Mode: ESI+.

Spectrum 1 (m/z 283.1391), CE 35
68.0137:7 (C3H2NO+)|70.0647:100 (C4H8N+)|84.0440:14 (C4H6NO+ (C8H13N3O3 lost))|89.0591:28 (C4H9O2+ (C8H10N4O2 lost))|96.0439:6 (C5H6NO+ (C7H13N3O3 lost))|115.0859:42 (C5H11N2O+ (C7H8N2O3 lost))|133.0851:9 (C6H13O3+ (C6H6N4O lost))|144.8788:6|166.8034:7|173.0371:6|211.2303:7|213.8721:6|251.9409:7
Identity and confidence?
Ion formula C12H19N4O4+; adduct and structure open. (p = 0.99). Eluted at 433 s.
Structure candidates for C12H18N4O4 [M+H]+, most likely first: 0.21 NC(=O)C1CCCN1C(=O)CNC(=O)C1CCC(=O)N1; 0.79 other

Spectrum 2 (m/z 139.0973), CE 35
56.0492:4|70.0647:16 (C4H8N+ (C2H3N3 lost))|80.0490:14 (C5H6N+ (CH5N3 lost))|81.9631:3|82.0523:4|83.0599:5 (C4H7N2+ (C2H4N2 lost))|97.0755:100 (C5H9N2+ (CH2N2 lost))|111.0913:3|121.0390:4|123.0909:6|124.0989:3|139.0972:62 (C6H11N4+ (precursor))
Best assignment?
Likely formula C6H10N4 ([M+H]+, ion C6H11N4+). (p = 0.89). Eluted at 402 s.
Structure candidates for C6H10N4 [M+H]+, most likely first: 0.10 3,5-dimethylpyrazole-1-carboximidamide, Cc1cc(C)n(C(=N)N)n1; 0.04 1,7-dimethyl-3H-1,3,5-triazepin-2-imine, CC1=CN=CNC(=N)N1C; 0.86 other

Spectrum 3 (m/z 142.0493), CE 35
51.9139:11|58.0648:14 (C3H8N+ (C3O3 lost))|59.9299:26|60.0442:13 (C2H6NO+ (C4H2O2 lost))|68.0491:100 (C4H6N+ (C2H2O3 lost))|83.0599:52|86.0595:16 (C4H8NO+ (C2O2 lost))|100.0751:22|108.0588:11|114.0545:42 (C5H8NO2+ (CO lost))|118.9667:19|137.9829:12
What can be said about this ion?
Ion formula C6H8NO3+; adduct and structure open. (p = 0.98). Eluted at 402 s.

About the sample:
Source: Homo sapiens
MS platform: Obitrap ID-X Tribrid
Material: tibial bone
Decomposition stage: Fresh
Time: 2-10 days (fresh, pre-placement)
Clinical group: deceased body donor
Method: HILIC, positive ESI, metabolomics
Data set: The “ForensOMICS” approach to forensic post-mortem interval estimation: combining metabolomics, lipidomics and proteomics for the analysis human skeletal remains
